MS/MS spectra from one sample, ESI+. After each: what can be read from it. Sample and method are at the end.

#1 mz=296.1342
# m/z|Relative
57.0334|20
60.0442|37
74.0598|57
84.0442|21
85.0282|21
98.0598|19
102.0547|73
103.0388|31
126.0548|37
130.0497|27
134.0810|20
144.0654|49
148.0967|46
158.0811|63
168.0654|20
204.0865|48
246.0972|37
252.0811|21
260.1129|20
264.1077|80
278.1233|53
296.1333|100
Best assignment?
C11H22NO8+; most likely C11H21NO8 as [M+H]+. No structure assigned. (p = 0.85). Retention time: 59 s.
Peak formulas, by exact mass: 296.1333 C11H22NO8+ (precursor); 278.1233 C11H20NO7+ loss of H2O; 264.1077 C10H18NO7+ loss of CH4O; 260.1129 C11H18NO6+ loss of 2 H2O; 246.0972 C10H16NO6+ loss of CH6O2; 204.0865 C8H14NO5+ loss of C3H8O3; 168.0654 C8H10NO3+; 158.0811 C7H12NO3+; 148.0967 C6H14NO3+; 144.0654 C6H10NO3+; 134.0810 C5H12NO3+; 130.0497 C5H8NO3+; 126.0548 C6H8NO2+; 103.0388 C4H7O3+; 102.0547 C4H8NO2+; 98.0598 C5H8NO+; 85.0282 C4H5O2+; 84.0442 C4H6NO+; 74.0598 C3H8NO+; 60.0442 C2H6NO+; 57.0334 C3H5O+

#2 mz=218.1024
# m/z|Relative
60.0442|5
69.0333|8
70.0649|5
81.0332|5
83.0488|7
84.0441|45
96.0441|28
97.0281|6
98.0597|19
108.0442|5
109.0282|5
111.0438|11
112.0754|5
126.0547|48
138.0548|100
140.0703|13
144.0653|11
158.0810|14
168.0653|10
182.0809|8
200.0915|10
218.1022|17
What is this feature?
Composition C9H16NO5+; not identified further. May be an in-source fragment. (p = 1.00). Retention time: 59 s.
Peak formulas, by exact mass: 218.1022 C9H16NO5+ (precursor); 200.0915 C9H14NO4+ loss of H2O; 182.0809 C9H12NO3+ loss of 2 H2O; 168.0653 C8H10NO3+ loss of CH6O2; 158.0810 C7H12NO3+ loss of C2H4O2; 144.0653 C6H10NO3+ loss of C3H6O2; 140.0703 C7H10NO2+ loss of C2H6O3; 138.0548 C7H8NO2+ loss of C2H8O3; 126.0547 C6H8NO2+ loss of C3H8O3; 112.0754 C6H10NO+; 111.0438 C6H7O2+; 109.0282 C6H5O2+; 108.0442 C6H6NO+; 98.0597 C5H8NO+; 97.0281 C5H5O2+; 96.0441 C5H6NO+; 84.0441 C4H6NO+; 83.0488 C5H7O+; 81.0332 C5H5O+; 70.0649 C4H8N+; 69.0333 C4H5O+; 60.0442 C2H6NO+

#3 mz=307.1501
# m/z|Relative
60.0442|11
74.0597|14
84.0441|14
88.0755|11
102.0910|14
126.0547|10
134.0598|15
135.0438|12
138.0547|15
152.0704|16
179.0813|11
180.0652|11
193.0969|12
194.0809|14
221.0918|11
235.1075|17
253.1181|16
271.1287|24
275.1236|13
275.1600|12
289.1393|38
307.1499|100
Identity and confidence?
C12H23N2O7+; most likely C12H22N2O7 as [M+H]+. No structure assigned. (p = 0.93). Retention time: 59 s.
Peak formulas, by exact mass: 307.1499 C12H23N2O7+ (precursor); 289.1393 C12H21N2O6+ loss of H2O; 275.1236 C11H19N2O6+ loss of CH4O; 271.1287 C12H19N2O5+ loss of 2 H2O; 253.1181 C12H17N2O4+ loss of 3 H2O; 235.1075 C12H15N2O3+ loss of H8O4; 221.0918 C11H13N2O3+ loss of CH10O4; 194.0809 C10H12NO3+; 193.0969 C10H13N2O2+; 180.0652 C9H10NO3+; 179.0813 C9H11N2O2+; 152.0704 C8H10NO2+; 138.0547 C7H8NO2+; 135.0438 C8H7O2+; 134.0598 C8H8NO+; 126.0547 C6H8NO2+; 102.0910 C5H12NO+; 88.0755 C4H10NO+; 84.0441 C4H6NO+; 74.0597 C3H8NO+; 60.0442 C2H6NO+

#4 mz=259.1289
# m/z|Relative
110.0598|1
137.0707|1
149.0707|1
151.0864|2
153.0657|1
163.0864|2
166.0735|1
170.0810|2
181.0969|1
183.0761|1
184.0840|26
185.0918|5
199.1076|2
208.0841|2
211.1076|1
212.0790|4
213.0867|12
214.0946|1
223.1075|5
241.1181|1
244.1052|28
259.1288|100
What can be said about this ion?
C11H19N2O5+; most likely C11H18N2O5 as [M+H]+. No structure assigned. (p = 1.00). Retention time: 59 s.
Peak formulas, by exact mass: 259.1288 C11H19N2O5+ (precursor); 244.1052 C10H16N2O5+•; 241.1181 C11H17N2O4+ loss of H2O; 223.1075 C11H15N2O3+ loss of 2 H2O; 213.0867 C9H13N2O4+ loss of C2H6O; 212.0790 C9H12N2O4+•; 211.1076 C10H15N2O3+ loss of CH4O2; 199.1076 C9H15N2O3+ loss of C2H4O2; 185.0918 C8H13N2O3+ loss of C3H6O2; 184.0840 C8H12N2O3+•; 183.0761 C8H11N2O3+ loss of C3H8O2; 170.0810 C8H12NO3+ loss of C3H7NO2; 163.0864 C9H11N2O+ loss of C2H8O4; 153.0657 C7H9N2O2+; 151.0864 C8H11N2O+; 137.0707 C7H9N2O+
Possible structures for C11H18N2O5 [M+H]+ (probability): 0.29 aplysiapalythine C, CN=C1CC(O)(CO)CC(NCC(=O)O)=C1OC; 0.06 COC1=C(NC=C(O)CO)CC(O)(CO)CC1=N (in silico); 0.65 not listed

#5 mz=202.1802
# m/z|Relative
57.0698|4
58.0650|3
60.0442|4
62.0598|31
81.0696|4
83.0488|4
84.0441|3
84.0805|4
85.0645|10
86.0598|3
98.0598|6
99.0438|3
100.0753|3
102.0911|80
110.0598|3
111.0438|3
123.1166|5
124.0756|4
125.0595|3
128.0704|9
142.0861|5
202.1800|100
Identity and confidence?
C11H23NO2, [M+H]+: 4-Hydroxy-1-(2-hydroxyethyl)-2,2,6,6-tetramethylpiperidine or an isomer (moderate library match). CC1(C)CC(O)CC(C)(C)N1CCO. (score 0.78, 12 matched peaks). Retention time: 61 s.
Peak formulas, by exact mass: 202.1800 C11H24NO2+ (precursor); 123.1166 C9H15+ loss of C2H9NO2; 102.0911 C5H12NO+; 85.0645 C5H9O+; 84.0805 C5H10N+; 81.0696 C6H9+; 62.0598 C2H8NO+; 60.0442 C2H6NO+; 58.0650 C3H8N+; 57.0698 C4H9+

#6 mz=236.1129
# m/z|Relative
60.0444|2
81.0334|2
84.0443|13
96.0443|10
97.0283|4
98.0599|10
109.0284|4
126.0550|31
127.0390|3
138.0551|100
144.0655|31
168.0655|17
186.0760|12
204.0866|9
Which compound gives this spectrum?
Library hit: Methyl 2-acetamido-2-deoxy-beta-D-glucopyranoside; C9H17NO6; [M+H]+; COC1OC(CO)C(O)C(O)C1NC(C)=O. (Organooxygen compounds). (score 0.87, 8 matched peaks). Retention time: 61 s.
Peak formulas, by exact mass: 204.0866 C8H14NO5+ HexNAc oxonium; 186.0760 C8H12NO4+ loss of CH6O2; 168.0655 C8H10NO3+ loss of CH8O3; 144.0655 C6H10NO3+ loss of C3H8O3; 138.0551 C7H8NO2+ loss of C2H10O4; 126.0550 C6H8NO2+; 96.0443 C5H6NO+; 84.0443 C4H6NO+

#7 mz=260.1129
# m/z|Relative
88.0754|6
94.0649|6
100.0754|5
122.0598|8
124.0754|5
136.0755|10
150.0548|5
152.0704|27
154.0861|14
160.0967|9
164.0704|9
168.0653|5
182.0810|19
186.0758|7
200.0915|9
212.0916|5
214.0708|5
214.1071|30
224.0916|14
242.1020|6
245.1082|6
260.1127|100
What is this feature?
Composition C11H18NO6+; not identified further. Class: Carboxylic acids and derivatives. (p = 1.00). Retention time: 62 s.
Peak formulas, by exact mass: 260.1127 C11H18NO6+ (precursor); 242.1020 C11H16NO5+ loss of H2O; 224.0916 C11H14NO4+ loss of 2 H2O; 214.1071 C10H16NO4+ loss of CH2O2; 214.0708 C9H12NO5+ loss of C2H6O; 212.0916 C10H14NO4+ loss of CH4O2; 200.0915 C9H14NO4+ loss of C2H4O2; 186.0758 C8H12NO4+ loss of C3H6O2; 182.0810 C9H12NO3+ loss of C2H6O3; 168.0653 C8H10NO3+ loss of C3H8O3; 164.0704 C9H10NO2+ loss of C2H8O4; 160.0967 C7H14NO3+; 154.0861 C8H12NO2+; 152.0704 C8H10NO2+; 150.0548 C8H8NO2+; 136.0755 C8H10NO+; 124.0754 C7H10NO+; 122.0598 C7H8NO+; 100.0754 C5H10NO+; 94.0649 C6H8N+; 88.0754 C4H10NO+

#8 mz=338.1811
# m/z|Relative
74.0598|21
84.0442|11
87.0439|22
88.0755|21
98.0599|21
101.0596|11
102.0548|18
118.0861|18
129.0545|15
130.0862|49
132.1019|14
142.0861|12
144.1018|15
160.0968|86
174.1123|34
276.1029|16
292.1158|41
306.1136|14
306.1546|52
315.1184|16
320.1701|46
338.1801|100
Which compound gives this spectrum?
Composition C14H28NO8+; not identified further. Class: Organooxygen compounds. (p = 0.99). Retention time: 62 s.
Peak formulas, by exact mass: 338.1801 C14H28NO8+ (precursor); 320.1701 C14H26NO7+ loss of H2O; 306.1546 C13H24NO7+ loss of CH4O; 174.1123 C8H16NO3+; 160.0968 C7H14NO3+; 144.1018 C7H14NO2+; 142.0861 C7H12NO2+; 132.1019 C6H14NO2+; 130.0862 C6H12NO2+; 129.0545 C6H9O3+; 118.0861 C5H12NO2+; 102.0548 C4H8NO2+; 101.0596 C5H9O2+; 98.0599 C5H8NO+; 88.0755 C4H10NO+; 87.0439 C4H7O2+; 84.0442 C4H6NO+; 74.0598 C3H8NO+

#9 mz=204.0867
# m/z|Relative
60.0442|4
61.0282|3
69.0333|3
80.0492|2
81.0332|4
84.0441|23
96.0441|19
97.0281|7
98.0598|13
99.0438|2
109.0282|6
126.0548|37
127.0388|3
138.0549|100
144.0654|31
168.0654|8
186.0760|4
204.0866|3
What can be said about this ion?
Composition C8H14NO5+; not identified further. Class: Organooxygen compounds. May be an in-source fragment. (p = 1.00). Retention time: 62 s.
Peak formulas, by exact mass: 204.0866 C8H14NO5+ (precursor); 186.0760 C8H12NO4+ loss of H2O; 168.0654 C8H10NO3+ loss of 2 H2O; 144.0654 C6H10NO3+ loss of C2H4O2; 138.0549 C7H8NO2+ loss of CH6O3; 126.0548 C6H8NO2+ loss of C2H6O3; 109.0282 C6H5O2+ loss of C2H9NO3; 98.0598 C5H8NO+; 97.0281 C5H5O2+; 96.0441 C5H6NO+; 84.0441 C4H6NO+

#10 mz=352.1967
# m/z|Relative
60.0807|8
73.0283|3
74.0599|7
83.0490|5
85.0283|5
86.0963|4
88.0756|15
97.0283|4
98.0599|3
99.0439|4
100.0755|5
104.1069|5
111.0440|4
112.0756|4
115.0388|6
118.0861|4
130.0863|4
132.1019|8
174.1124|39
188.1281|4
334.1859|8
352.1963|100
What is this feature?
Composition C15H30NO8+; not identified further. Class: Organooxygen compounds. (p = 0.99). Retention time: 63 s.
Peak formulas, by exact mass: 352.1963 C15H30NO8+ (precursor); 334.1859 C15H28NO7+ loss of H2O; 188.1281 C9H18NO3+; 174.1124 C8H16NO3+; 132.1019 C6H14NO2+; 130.0863 C6H12NO2+; 118.0861 C5H12NO2+; 115.0388 C5H7O3+; 112.0756 C6H10NO+; 111.0440 C6H7O2+; 104.1069 C5H14NO+; 100.0755 C5H10NO+; 99.0439 C5H7O2+; 98.0599 C5H8NO+; 97.0283 C5H5O2+; 88.0756 C4H10NO+; 86.0963 C5H12N+; 85.0283 C4H5O2+; 83.0490 C5H7O+; 74.0599 C3H8NO+; 73.0283 C3H5O2+; 60.0807 C3H10N+

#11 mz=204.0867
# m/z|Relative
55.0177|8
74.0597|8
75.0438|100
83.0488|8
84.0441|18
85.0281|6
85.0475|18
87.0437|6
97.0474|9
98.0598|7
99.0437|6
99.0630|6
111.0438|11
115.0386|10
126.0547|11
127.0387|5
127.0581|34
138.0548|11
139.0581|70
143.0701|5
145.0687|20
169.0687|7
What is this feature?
Composition C8H14NO5+; not identified further. May be an in-source fragment. (p = 0.97). Retention time: 64 s.
Peak formulas, by exact mass: 143.0701 C7H11O3+ loss of CH3NO2; 138.0548 C7H8NO2+ loss of CH6O3; 127.0387 C6H7O3+ loss of C2H7NO2; 126.0547 C6H8NO2+ loss of C2H6O3; 115.0386 C5H7O3+ loss of C3H7NO2; 111.0438 C6H7O2+ loss of C2H7NO3; 99.0437 C5H7O2+; 98.0598 C5H8NO+; 87.0437 C4H7O2+; 85.0281 C4H5O2+; 84.0441 C4H6NO+; 83.0488 C5H7O+; 75.0438 C3H7O2+; 74.0597 C3H8NO+; 55.0177 C3H3O+

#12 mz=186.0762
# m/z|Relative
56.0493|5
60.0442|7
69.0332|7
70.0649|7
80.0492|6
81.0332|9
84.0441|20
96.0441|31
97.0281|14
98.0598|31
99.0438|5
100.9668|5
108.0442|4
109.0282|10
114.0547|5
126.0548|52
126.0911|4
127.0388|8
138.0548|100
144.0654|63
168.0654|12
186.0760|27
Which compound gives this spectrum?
Composition C8H12NO4+; not identified further. May be an in-source fragment. (p = 1.00). Retention time: 65 s.
Peak formulas, by exact mass: 186.0760 C8H12NO4+ (precursor); 168.0654 C8H10NO3+ loss of H2O; 144.0654 C6H10NO3+ loss of C2H2O; 138.0548 C7H8NO2+ loss of CH4O2; 127.0388 C6H7O3+ loss of C2H5NO; 126.0548 C6H8NO2+ loss of C2H4O2; 114.0547 C5H8NO2+ loss of C3H4O2; 109.0282 C6H5O2+ loss of C2H7NO2; 108.0442 C6H6NO+ loss of C2H6O3; 99.0438 C5H7O2+ loss of C3H5NO2; 98.0598 C5H8NO+ loss of C3H4O3; 97.0281 C5H5O2+ loss of C3H7NO2; 96.0441 C5H6NO+ loss of C3H6O3; 84.0441 C4H6NO+; 81.0332 C5H5O+; 80.0492 C5H6N+; 70.0649 C4H8N+; 69.0332 C4H5O+; 60.0442 C2H6NO+; 56.0493 C3H6N+

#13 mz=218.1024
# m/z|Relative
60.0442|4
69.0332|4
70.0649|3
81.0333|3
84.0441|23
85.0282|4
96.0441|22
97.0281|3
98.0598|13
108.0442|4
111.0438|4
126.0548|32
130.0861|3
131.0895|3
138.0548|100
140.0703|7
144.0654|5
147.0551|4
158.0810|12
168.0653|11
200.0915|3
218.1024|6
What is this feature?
Composition C9H16NO5+; not identified further. May be an in-source fragment. (p = 1.00). Retention time: 66 s.
Peak formulas, by exact mass: 218.1024 C9H16NO5+ (precursor); 168.0653 C8H10NO3+ loss of CH6O2; 158.0810 C7H12NO3+ loss of C2H4O2; 144.0654 C6H10NO3+ loss of C3H6O2; 140.0703 C7H10NO2+ loss of C2H6O3; 138.0548 C7H8NO2+ loss of C2H8O3; 126.0548 C6H8NO2+ loss of C3H8O3; 111.0438 C6H7O2+; 98.0598 C5H8NO+; 96.0441 C5H6NO+; 85.0282 C4H5O2+; 84.0441 C4H6NO+; 69.0332 C4H5O+; 60.0442 C2H6NO+

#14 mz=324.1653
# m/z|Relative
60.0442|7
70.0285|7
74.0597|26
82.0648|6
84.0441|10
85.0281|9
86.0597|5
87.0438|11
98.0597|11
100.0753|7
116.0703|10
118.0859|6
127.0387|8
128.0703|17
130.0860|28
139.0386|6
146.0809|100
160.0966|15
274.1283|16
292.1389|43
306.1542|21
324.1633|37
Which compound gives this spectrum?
Composition C13H26NO8+; not identified further. Class: Organooxygen compounds. (p = 0.99). Retention time: 67 s.
Peak formulas, by exact mass: 324.1633 C13H26NO8+ (precursor); 306.1542 C13H24NO7+ loss of H2O; 292.1389 C12H22NO7+ loss of CH4O; 274.1283 C12H20NO6+ loss of CH6O2; 160.0966 C7H14NO3+; 146.0809 C6H12NO3+; 139.0386 C7H7O3+; 130.0860 C6H12NO2+; 128.0703 C6H10NO2+; 127.0387 C6H7O3+; 118.0859 C5H12NO2+; 116.0703 C5H10NO2+; 100.0753 C5H10NO+; 98.0597 C5H8NO+; 87.0438 C4H7O2+; 86.0597 C4H8NO+; 85.0281 C4H5O2+; 84.0441 C4H6NO+; 82.0648 C5H8N+; 74.0597 C3H8NO+; 70.0285 C3H4NO+; 60.0442 C2H6NO+

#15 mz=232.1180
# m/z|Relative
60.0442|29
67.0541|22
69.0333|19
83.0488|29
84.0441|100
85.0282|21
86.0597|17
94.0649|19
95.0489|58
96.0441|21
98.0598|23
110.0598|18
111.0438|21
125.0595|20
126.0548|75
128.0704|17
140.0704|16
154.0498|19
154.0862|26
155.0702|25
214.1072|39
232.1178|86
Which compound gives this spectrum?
Composition C10H18NO5+; not identified further. (p = 1.00). Retention time: 67 s.
Peak formulas, by exact mass: 232.1178 C10H18NO5+ (precursor); 214.1072 C10H16NO4+ loss of H2O; 155.0702 C8H11O3+ loss of C2H7NO2; 154.0862 C8H12NO2+ loss of C2H6O3; 154.0498 C7H8NO3+ loss of C3H10O2; 140.0704 C7H10NO2+ loss of C3H8O3; 128.0704 C6H10NO2+; 126.0548 C6H8NO2+; 125.0595 C7H9O2+; 111.0438 C6H7O2+; 110.0598 C6H8NO+; 98.0598 C5H8NO+; 96.0441 C5H6NO+; 95.0489 C6H7O+; 94.0649 C6H8N+; 86.0597 C4H8NO+; 85.0282 C4H5O2+; 84.0441 C4H6NO+; 83.0488 C5H7O+; 69.0333 C4H5O+; 67.0541 C5H7+; 60.0442 C2H6NO+

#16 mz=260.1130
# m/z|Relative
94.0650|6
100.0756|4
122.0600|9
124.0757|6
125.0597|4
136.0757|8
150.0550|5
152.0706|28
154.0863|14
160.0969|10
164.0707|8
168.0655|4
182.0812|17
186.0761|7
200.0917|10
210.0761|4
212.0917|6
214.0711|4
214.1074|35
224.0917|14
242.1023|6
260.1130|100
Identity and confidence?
C11H18NO6+; most likely C11H17NO6 as [M+H]+. No structure assigned. (p = 0.97). Retention time: 68 s.
Peak formulas, by exact mass: 260.1130 C11H18NO6+ (precursor); 242.1023 C11H16NO5+ loss of H2O; 224.0917 C11H14NO4+ loss of 2 H2O; 214.1074 C10H16NO4+ loss of CH2O2; 214.0711 C9H12NO5+ loss of C2H6O; 212.0917 C10H14NO4+ loss of CH4O2; 210.0761 C10H12NO4+ loss of CH6O2; 200.0917 C9H14NO4+ loss of C2H4O2; 186.0761 C8H12NO4+ loss of C3H6O2; 182.0812 C9H12NO3+ loss of C2H6O3; 168.0655 C8H10NO3+ loss of C3H8O3; 164.0707 C9H10NO2+ loss of C2H8O4; 160.0969 C7H14NO3+; 154.0863 C8H12NO2+; 152.0706 C8H10NO2+; 150.0550 C8H8NO2+; 136.0757 C8H10NO+; 125.0597 C7H9O2+; 124.0757 C7H10NO+; 122.0600 C7H8NO+; 100.0756 C5H10NO+; 94.0650 C6H8N+

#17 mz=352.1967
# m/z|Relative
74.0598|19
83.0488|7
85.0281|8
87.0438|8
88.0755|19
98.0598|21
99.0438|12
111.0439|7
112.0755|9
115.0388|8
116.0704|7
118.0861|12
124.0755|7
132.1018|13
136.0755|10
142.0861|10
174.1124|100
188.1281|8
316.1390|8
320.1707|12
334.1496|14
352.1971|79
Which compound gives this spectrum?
C15H30NO8+; most likely C15H29NO8 as [M+H]+. No structure assigned. Class: Organooxygen compounds. (p = 0.94). Retention time: 69 s.
Peak formulas, by exact mass: 352.1971 C15H30NO8+ (precursor); 320.1707 C14H26NO7+ loss of CH4O; 188.1281 C9H18NO3+; 174.1124 C8H16NO3+; 142.0861 C7H12NO2+; 136.0755 C8H10NO+; 132.1018 C6H14NO2+; 124.0755 C7H10NO+; 118.0861 C5H12NO2+; 116.0704 C5H10NO2+; 115.0388 C5H7O3+; 112.0755 C6H10NO+; 111.0439 C6H7O2+; 99.0438 C5H7O2+; 98.0598 C5H8NO+; 88.0755 C4H10NO+; 87.0438 C4H7O2+; 85.0281 C4H5O2+; 83.0488 C5H7O+; 74.0598 C3H8NO+

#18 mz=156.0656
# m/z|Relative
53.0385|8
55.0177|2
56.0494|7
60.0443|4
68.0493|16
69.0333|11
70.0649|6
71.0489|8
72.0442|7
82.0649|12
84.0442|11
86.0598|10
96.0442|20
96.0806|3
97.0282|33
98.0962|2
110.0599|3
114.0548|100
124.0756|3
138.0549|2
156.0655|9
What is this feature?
Composition C7H10NO3+; not identified further. (p = 0.99). Retention time: 71 s.
Peak formulas, by exact mass: 156.0655 C7H10NO3+ (precursor); 114.0548 C5H8NO2+ loss of C2H2O; 97.0282 C5H5O2+ loss of C2H5NO; 96.0442 C5H6NO+ loss of C2H4O2; 86.0598 C4H8NO+ loss of C3H2O2; 84.0442 C4H6NO+ loss of C3H4O2; 82.0649 C5H8N+ loss of C2H2O3; 72.0442 C3H6NO+ loss of C4H4O2; 71.0489 C4H7O+ loss of C3H3NO2; 70.0649 C4H8N+ loss of C3H2O3; 69.0333 C4H5O+ loss of C3H5NO2; 68.0493 C4H6N+ loss of C3H4O3; 60.0443 C2H6NO+ loss of C5H4O2; 56.0494 C3H6N+; 53.0385 C4H5+

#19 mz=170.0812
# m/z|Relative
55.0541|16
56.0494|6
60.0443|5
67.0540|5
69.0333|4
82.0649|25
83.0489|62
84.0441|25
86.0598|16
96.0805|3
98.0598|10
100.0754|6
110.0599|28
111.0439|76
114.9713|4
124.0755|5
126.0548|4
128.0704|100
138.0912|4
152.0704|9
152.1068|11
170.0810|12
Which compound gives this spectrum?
Composition C8H12NO3+; not identified further. (p = 1.00). Retention time: 72 s.
Peak formulas, by exact mass: 170.0810 C8H12NO3+ (precursor); 152.0704 C8H10NO2+ loss of H2O; 128.0704 C6H10NO2+ loss of C2H2O; 124.0755 C7H10NO+ loss of CH2O2; 111.0439 C6H7O2+ loss of C2H5NO; 110.0599 C6H8NO+ loss of C2H4O2; 100.0754 C5H10NO+ loss of C3H2O2; 98.0598 C5H8NO+ loss of C3H4O2; 86.0598 C4H8NO+ loss of C4H4O2; 84.0441 C4H6NO+ loss of C4H6O2; 83.0489 C5H7O+ loss of C3H5NO2; 82.0649 C5H8N+ loss of C3H4O3; 67.0540 C5H7+; 60.0443 C2H6NO+; 56.0494 C3H6N+; 55.0541 C4H7+

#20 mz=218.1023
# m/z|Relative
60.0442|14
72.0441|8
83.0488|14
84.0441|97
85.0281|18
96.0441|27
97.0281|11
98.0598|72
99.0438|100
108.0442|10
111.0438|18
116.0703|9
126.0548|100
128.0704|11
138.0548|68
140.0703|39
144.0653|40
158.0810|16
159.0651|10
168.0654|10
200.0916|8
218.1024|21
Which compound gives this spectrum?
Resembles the [M+H-H2O]+ spectrum of N-Acetyl-D-Mannosamine (CC(=O)NC(C=O)C(O)C(O)C(O)CO, m/z 204.0866); the precursor differs by +CH2. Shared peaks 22, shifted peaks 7. Ion formula C9H16NO5+. Treat the relationship as a lead only. Retention time: 72 s.
Peak formulas, by exact mass: 218.1024 C9H16NO5+ (precursor); 200.0916 C9H14NO4+ loss of H2O; 168.0654 C8H10NO3+ loss of CH6O2; 158.0810 C7H12NO3+ loss of C2H4O2; 144.0653 C6H10NO3+ loss of C3H6O2; 140.0703 C7H10NO2+ loss of C2H6O3; 138.0548 C7H8NO2+ loss of C2H8O3; 128.0704 C6H10NO2+ loss of C3H6O3; 126.0548 C6H8NO2+ loss of C3H8O3; 116.0703 C5H10NO2+; 111.0438 C6H7O2+; 108.0442 C6H6NO+; 99.0438 C5H7O2+; 98.0598 C5H8NO+; 97.0281 C5H5O2+; 96.0441 C5H6NO+; 84.0441 C4H6NO+; 83.0488 C5H7O+; 72.0441 C3H6NO+; 60.0442 C2H6NO+

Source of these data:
Acquired on: Orbitrap Fusion Lumos
Study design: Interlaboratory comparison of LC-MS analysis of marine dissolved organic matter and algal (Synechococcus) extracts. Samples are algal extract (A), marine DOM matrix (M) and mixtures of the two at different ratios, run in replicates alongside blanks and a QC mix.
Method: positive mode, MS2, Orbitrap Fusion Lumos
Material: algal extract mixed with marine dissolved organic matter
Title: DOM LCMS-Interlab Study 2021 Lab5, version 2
